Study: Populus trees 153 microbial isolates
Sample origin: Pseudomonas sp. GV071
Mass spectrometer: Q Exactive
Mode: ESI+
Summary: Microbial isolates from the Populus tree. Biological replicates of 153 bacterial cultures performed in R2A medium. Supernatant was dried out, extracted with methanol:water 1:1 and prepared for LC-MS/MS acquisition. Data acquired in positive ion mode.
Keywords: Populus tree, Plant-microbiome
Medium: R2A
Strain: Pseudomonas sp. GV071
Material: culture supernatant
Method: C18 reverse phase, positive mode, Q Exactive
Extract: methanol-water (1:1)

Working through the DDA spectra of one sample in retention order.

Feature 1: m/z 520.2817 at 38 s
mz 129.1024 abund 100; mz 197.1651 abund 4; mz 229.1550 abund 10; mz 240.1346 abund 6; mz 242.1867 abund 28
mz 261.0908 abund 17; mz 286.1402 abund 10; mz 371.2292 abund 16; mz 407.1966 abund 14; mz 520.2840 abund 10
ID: Likely formula C22H41N5O7S ([M+H]+, ion C22H42N5O7S+).
Peak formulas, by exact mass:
  520.2840 = C22H42N5O7S+ precursor
  407.1966 = C16H31N4O6S+
  371.2292 = C17H31N4O5+
  286.1402 = C12H20N3O5+
  242.1867 = C12H24N3O2+
  240.1346 = C11H18N3O3+
  229.1550 = C11H21N2O3+
  197.1651 = C11H21N2O+

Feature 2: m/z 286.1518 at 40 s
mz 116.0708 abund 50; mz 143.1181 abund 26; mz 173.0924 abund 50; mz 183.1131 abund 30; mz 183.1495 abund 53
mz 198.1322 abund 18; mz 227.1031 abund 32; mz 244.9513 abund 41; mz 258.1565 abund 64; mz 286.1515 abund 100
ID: Ion formula C11H20N5O4+; adduct and structure open. May be an in-source fragment.
Peak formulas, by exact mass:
  286.1515 = C11H20N5O4+ precursor
  258.1565 = C10H20N5O3+
  227.1031 = C10H15N2O4+
  183.1495 = C10H19N2O+
  183.1131 = C9H15N2O2+
  173.0924 = C7H13N2O3+
  143.1181 = C7H15N2O+
  116.0708 = C5H10NO2+

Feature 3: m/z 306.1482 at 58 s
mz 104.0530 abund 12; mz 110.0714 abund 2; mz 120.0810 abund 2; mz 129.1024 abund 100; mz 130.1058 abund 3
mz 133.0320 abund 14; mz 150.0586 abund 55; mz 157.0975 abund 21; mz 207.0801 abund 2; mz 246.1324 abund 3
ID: Likely formula C12H23N3O4S ([M+H]+, ion C12H24N3O4S+). Likely class: Carboxylic acids and derivatives.
Peak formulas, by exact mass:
  157.0975 = C7H13N2O2+
  150.0586 = C5H12NO2S+
  133.0320 = C5H9O2S+
  104.0530 = C4H10NS+
Possible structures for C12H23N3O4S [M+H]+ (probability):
  Gly-Val-Met, CSCCC(NC(=O)C(NC(=O)CN)C(C)C)C(=O)O 0.18
  none of these 0.82

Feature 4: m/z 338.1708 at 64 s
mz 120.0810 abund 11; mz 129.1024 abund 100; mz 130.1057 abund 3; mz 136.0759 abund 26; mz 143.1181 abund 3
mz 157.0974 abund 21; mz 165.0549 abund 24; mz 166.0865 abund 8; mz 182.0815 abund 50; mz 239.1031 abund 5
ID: Likely formula C16H23N3O5 ([M+H]+, ion C16H24N3O5+).
Peak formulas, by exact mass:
  239.1031 = C11H15N2O4+
  182.0815 = C9H12NO3+
  166.0865 = C9H12NO2+
  165.0549 = C9H9O3+
  157.0974 = C7H13N2O2+
  136.0759 = C8H10NO+
Possible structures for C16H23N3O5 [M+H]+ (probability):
  Val-Gly-Tyr, CC(C)C(N)C(=O)NCC(=O)NC(Cc1ccc(O)cc1)C(=O)O 0.45
  Gly-Val-Tyr, CC(C)C(NC(=O)CN)C(=O)NC(Cc1ccc(O)cc1)C(=O)O 0.13
  none of these 0.42

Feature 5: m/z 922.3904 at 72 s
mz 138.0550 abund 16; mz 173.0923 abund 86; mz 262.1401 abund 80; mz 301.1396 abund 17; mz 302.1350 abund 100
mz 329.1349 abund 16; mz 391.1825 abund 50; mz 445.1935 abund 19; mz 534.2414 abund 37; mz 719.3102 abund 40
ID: Tentative: (NAG)(anNAM)-AemA (C37H59N7O20, [M+H]+), CC(=O)NC1C(OC2C3COC(O3)C(NC(C)=O)C2OC(C)C(=O)NC(C)C(=O)NC(CCC(=O)NC(CCCC(N)C(=O)O)C(=O)NC(C)C(=O)O)C(=O)O)OC(CO)C(O)C1O, or a close isomer.
Peak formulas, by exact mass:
  719.3102 = C29H47N6O15+
  302.1350 = C12H20N3O6+
  301.1396 = C13H21N2O6+
  262.1401 = C10H20N3O5+
  173.0923 = C7H13N2O3+
  138.0550 = C7H8NO2+

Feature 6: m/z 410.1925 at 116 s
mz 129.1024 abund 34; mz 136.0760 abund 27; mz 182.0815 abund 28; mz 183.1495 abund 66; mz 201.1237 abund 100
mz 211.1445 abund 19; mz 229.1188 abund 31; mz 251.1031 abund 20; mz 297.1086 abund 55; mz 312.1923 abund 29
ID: Likely formula C19H27N3O7 ([M+H]+, ion C19H28N3O7+).
Peak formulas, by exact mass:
  312.1923 = C15H26N3O4+
  297.1086 = C13H17N2O6+
  251.1031 = C12H15N2O4+
  229.1188 = C10H17N2O4+
  211.1445 = C11H19N2O2+
  201.1237 = C9H17N2O3+
  183.1495 = C10H19N2O+
  182.0815 = C9H12NO3+
  136.0760 = C8H10NO+
Possible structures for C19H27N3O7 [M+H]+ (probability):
  Leu-Asp-Tyr, CC(C)CC(N)C(=O)NC(CC(=O)O)C(=O)NC(Cc1ccc(O)cc1)C(=O)O 0.07
  Ile-Asp-Tyr, CCC(C)C(N)C(=O)NC(CC(=O)O)C(=O)NC(Cc1ccc(O)cc1)C(=O)O 0.04
  none of these 0.89

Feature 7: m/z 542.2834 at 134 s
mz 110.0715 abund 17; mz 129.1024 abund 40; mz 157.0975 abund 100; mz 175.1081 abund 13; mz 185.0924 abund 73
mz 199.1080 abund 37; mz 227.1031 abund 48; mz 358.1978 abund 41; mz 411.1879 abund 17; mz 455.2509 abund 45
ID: Likely formula C24H39N5O9 ([M+H]+, ion C24H40N5O9+). Likely class: Polypeptides.
Peak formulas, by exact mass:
  455.2509 = C21H35N4O7+
  411.1879 = C18H27N4O7+
  358.1978 = C16H28N3O6+
  227.1031 = C10H15N2O4+
  199.1080 = C9H15N2O3+
  185.0924 = C8H13N2O3+
  175.1081 = C7H15N2O3+
  157.0975 = C7H13N2O2+
  110.0715 = C5H8N3+
Possible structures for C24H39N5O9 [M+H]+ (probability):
  CC(C)CC(NC(=O)C(CCC(=O)O)NC(=O)C1CCCN1C(=O)C1CCCN1C(=O)C(N)CO)C(=O)O (in silico) 0.12
  CCC(C)C(NC(=O)C(CCC(=O)O)NC(=O)C1CCCN1C(=O)C1CCCN1C(=O)C(N)CO)C(=O)O (in silico) 0.08
  none of these 0.80

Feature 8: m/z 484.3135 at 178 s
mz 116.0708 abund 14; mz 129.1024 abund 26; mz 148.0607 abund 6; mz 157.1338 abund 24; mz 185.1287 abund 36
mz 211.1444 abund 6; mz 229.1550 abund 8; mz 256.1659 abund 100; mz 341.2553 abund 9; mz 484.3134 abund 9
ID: Likely formula C23H41N5O6 ([M+H]+, ion C23H42N5O6+). Likely class: Polypeptides.
Peak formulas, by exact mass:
  484.3134 = C23H42N5O6+ precursor
  341.2553 = C17H33N4O3+
  256.1659 = C12H22N3O3+
  229.1550 = C11H21N2O3+
  211.1444 = C11H19N2O2+
  185.1287 = C9H17N2O2+
  157.1338 = C8H17N2O+
  148.0607 = C5H10NO4+
  116.0708 = C5H10NO2+
